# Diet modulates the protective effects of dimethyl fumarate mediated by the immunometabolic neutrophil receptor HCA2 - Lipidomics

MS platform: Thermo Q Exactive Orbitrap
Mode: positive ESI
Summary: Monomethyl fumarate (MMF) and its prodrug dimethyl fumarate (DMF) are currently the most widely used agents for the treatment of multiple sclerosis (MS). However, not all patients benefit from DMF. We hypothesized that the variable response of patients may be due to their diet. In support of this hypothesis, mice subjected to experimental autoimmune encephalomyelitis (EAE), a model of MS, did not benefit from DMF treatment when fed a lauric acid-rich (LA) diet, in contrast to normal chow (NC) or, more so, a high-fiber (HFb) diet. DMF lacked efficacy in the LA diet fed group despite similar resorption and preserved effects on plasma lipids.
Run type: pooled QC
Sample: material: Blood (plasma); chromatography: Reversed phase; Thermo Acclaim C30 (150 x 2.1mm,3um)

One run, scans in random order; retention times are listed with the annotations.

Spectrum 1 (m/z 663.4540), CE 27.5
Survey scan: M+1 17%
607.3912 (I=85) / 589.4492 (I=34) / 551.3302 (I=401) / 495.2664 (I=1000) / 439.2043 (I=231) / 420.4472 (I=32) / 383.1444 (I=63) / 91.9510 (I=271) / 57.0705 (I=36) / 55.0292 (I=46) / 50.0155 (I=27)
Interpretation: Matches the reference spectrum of Tris(2,4-di-tert-butylphenyl)phosphate. Formula C42H63O4P, ion [M+H]+, structure CC(C)(C)c1ccc(OP(=O)(Oc2ccc(C(C)(C)C)cc2C(C)(C)C)Oc2ccc(C(C)(C)C)cc2C(C)(C)C)c(C(C)(C)C)c1. RT 10.5 min.

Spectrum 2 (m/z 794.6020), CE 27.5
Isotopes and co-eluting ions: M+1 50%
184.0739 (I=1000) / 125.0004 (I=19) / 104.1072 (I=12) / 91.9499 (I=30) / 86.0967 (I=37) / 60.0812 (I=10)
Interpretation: ether phosphatidylcholine; PC O-38:5; C46H84NO7P; [M+H]+. RT 10.6 min.

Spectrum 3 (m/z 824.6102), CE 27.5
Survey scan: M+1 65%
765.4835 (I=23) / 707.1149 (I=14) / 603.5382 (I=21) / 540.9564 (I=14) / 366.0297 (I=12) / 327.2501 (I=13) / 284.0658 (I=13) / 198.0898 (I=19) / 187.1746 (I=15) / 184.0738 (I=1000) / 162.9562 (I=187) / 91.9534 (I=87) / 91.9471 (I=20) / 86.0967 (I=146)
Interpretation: Likely formula C47H86NO8P ([M+H]+, ion C47H87NO8P+). Likely class: Glycerophospholipids. (p = 0.96). RT 11.3 min.

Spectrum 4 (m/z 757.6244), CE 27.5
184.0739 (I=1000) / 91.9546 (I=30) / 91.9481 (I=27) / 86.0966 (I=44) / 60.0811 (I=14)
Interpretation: Fragments are those of a sphingomyelin. Mass fits SM 38:2;O2, C43H85N2O6P, as [M+H]+. RT 10.9 min.

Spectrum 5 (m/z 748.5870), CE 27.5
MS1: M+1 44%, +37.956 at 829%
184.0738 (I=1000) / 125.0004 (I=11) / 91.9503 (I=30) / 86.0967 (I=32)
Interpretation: Likely formula C41H82NO8P ([M+H]+, ion C41H83NO8P+). (p = 0.98). RT 11.1 min.

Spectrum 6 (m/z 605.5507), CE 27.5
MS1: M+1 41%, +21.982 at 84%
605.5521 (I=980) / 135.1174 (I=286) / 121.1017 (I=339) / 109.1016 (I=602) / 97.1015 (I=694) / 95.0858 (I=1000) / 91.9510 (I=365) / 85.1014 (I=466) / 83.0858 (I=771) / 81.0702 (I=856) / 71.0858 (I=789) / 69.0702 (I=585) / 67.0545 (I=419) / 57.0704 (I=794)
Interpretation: Peaks explained: 95.0858 C7H11+, 81.0702 C6H9+. The ion is C39H73O4+. (p = 1.00). RT 11.5 min.

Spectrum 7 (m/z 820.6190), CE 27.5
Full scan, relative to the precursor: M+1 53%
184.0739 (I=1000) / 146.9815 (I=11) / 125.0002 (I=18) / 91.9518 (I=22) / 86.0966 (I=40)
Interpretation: [M+H]+ of PC O-40:6, C48H86NO7P (rule-based lipid annotation). Sum composition; the individual chains are not resolved. RT 10.5 min.

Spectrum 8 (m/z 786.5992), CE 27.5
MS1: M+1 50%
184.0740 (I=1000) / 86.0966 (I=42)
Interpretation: The ion is C44H85NO8P+. (p = 1.00). RT 10.8 min.

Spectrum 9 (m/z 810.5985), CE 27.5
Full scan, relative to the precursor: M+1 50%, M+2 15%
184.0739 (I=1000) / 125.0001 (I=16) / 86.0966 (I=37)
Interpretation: Likely formula C46H84NO8P ([M+H]+, ion C46H85NO8P+). Likely class: Glycerophospholipids. (p = 0.96). RT 10.7 min.

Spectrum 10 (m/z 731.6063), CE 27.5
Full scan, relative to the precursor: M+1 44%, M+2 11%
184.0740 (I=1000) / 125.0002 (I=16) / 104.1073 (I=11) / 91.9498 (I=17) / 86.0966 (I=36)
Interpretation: Fragments are those of a sphingomyelin. Mass fits SM 36:1;O2, C41H83N2O6P, as [M+H]+. Only the total of carbons and double bonds is known. RT 10.4 min.

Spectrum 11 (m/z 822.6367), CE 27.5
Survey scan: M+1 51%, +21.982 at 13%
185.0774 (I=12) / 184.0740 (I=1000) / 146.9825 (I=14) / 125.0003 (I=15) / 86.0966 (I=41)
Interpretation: [M+H]+ of PC O-40:5, C48H88NO7P (rule-based lipid annotation). Sum composition; the individual chains are not resolved. RT 11.7 min.

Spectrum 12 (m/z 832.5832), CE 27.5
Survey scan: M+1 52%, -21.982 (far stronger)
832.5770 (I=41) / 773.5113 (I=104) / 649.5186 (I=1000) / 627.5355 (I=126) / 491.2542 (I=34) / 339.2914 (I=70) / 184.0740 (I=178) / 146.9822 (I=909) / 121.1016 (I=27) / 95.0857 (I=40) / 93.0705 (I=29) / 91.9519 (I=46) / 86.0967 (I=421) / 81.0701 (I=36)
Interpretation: Likely formula C46H84NO8P ([M+Na]+, ion C46H84NNaO8P+). Likely class: Glycerophospholipids. (p = 0.95). RT 10.4 min.

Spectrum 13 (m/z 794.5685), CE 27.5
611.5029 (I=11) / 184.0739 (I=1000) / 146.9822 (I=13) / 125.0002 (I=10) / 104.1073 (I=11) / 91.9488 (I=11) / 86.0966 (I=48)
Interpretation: Likely formula C45H80NO8P ([M+H]+, ion C45H81NO8P+). Likely class: Glycerophospholipids. (p = 1.00). RT 10.4 min.

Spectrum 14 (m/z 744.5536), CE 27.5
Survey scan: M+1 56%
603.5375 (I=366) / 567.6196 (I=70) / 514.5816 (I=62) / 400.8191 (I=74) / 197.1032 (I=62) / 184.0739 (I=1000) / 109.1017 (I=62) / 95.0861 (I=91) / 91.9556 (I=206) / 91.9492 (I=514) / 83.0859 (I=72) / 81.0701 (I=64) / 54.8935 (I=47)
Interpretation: Fragments: 603.5375 C39H71O4+, 184.0739 C5H15NO4P+, 95.0861 C7H11+. The ion is C41H79NO8P+. Likely class: Glycerophospholipids. (p = 0.96). RT 11.4 min.

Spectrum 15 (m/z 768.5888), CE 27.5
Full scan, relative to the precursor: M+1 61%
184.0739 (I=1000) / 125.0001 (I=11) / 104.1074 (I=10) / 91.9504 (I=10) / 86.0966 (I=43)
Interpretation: Fragment formulas: 184.0739 C5H15NO4P+, 86.0966 C5H12N+. [M+H]+ of PC O-36:4, C44H82NO7P (rule-based lipid annotation). Sum composition; the individual chains are not resolved. RT 10.5 min.

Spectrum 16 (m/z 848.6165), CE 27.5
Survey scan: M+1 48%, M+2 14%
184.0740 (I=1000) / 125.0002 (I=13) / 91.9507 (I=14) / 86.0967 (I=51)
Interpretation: Main product ions: 184.0740 C5H15NO4P+, 86.0967 C5H12N+. Likely formula C49H86NO8P ([M+H]+, ion C49H87NO8P+). (p = 0.96). RT 11.5 min.

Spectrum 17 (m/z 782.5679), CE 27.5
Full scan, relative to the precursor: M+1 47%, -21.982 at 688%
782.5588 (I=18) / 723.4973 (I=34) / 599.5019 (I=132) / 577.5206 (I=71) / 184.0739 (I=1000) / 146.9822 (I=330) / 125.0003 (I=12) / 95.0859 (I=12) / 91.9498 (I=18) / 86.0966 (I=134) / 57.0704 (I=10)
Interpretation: The ion is C42H82NNaO8P+. Likely class: Glycerophospholipids. (p = 0.97). RT 10.4 min.

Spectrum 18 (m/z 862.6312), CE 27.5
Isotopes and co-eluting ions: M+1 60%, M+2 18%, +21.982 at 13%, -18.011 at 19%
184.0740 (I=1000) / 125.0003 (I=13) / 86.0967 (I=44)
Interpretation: Main product ions: 184.0740 C5H15NO4P+, 86.0967 C5H12N+. Likely formula C50H88NO8P ([M+H]+, ion C50H89NO8P+). Likely class: Glycerophospholipids. (p = 0.93). RT 11.7 min.

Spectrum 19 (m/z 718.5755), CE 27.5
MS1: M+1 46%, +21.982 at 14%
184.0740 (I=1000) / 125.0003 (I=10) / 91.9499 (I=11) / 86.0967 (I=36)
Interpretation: Likely formula C40H80NO7P ([M+H]+, ion C40H81NO7P+). (p = 0.95). RT 11.6 min.

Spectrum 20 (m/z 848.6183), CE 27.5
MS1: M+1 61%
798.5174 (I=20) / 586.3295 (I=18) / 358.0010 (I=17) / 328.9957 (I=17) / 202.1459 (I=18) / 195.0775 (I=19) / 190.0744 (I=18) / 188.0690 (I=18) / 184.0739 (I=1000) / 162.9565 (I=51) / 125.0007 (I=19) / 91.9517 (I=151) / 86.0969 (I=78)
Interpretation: The ion is C49H87NO8P+. (p = 0.99). RT 11.0 min.

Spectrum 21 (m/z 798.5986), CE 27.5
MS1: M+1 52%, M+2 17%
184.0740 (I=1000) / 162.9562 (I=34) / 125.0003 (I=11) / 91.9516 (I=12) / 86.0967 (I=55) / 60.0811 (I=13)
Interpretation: Fragment formulas: 184.0740 C5H15NO4P+, 86.0967 C5H12N+. The ion is C45H85NO8P+. (p = 1.00). RT 10.6 min.

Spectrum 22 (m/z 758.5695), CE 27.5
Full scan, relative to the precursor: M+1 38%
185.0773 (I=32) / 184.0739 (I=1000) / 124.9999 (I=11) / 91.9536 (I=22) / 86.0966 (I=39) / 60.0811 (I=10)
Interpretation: PC 34:2, C42H80NO8P, [M+H]+; phosphatidylcholine by its class-specific fragments. Sum composition; the individual chains are not resolved. RT 10.9 min.

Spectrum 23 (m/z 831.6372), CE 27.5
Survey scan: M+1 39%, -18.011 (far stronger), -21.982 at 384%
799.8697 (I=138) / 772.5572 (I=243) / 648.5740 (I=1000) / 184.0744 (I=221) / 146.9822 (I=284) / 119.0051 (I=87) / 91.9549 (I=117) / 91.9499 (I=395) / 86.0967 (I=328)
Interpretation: Likely formula C47H89N2O6P ([M+Na]+, ion C47H89N2NaO6P+). (p = 0.95). RT 11.6 min.

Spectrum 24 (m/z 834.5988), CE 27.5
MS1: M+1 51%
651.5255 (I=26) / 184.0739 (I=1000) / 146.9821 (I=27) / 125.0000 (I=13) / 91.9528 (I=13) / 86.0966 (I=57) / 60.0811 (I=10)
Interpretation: Assigned ions: 184.0739 C5H15NO4P+, 86.0966 C5H12N+. Lipid PC 40:6 (C48H84NO8P, [M+H]+); chains and positions are not fixed. (p = 0.97). RT 10.7 min.

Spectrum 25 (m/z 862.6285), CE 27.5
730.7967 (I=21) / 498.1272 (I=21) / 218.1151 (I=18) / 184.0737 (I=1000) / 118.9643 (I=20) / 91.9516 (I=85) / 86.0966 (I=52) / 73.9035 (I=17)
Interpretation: Fragment formulas: 184.0737 C5H15NO4P+, 86.0966 C5H12N+. Level 3: PC 42:6 | C50H88NO8P | [M+H]+. Sum composition; the individual chains are not resolved. RT 10.9 min.

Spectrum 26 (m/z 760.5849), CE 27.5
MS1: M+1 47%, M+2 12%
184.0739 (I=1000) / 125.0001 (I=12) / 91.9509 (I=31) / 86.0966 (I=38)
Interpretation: Likely formula C42H82NO8P ([M+H]+, ion C42H83NO8P+). (p = 0.94). RT 10.7 min.

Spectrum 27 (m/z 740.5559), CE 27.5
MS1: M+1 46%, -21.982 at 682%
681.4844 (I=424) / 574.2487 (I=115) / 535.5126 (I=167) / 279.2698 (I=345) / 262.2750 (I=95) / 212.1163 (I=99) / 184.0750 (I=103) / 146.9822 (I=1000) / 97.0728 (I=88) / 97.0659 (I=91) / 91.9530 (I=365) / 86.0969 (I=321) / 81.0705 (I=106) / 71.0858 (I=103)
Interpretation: Likely formula C40H80NO7P ([M+Na]+, ion C40H80NNaO7P+). (p = 0.95). RT 11.6 min.

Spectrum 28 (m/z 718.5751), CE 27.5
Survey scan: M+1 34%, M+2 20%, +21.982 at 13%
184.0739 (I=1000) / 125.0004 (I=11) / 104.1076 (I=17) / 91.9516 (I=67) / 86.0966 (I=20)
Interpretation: Lipid: PC O-32:1 (C40H80NO7P, [M+H]+). Sum composition; the individual chains are not resolved. RT 10.4 min.
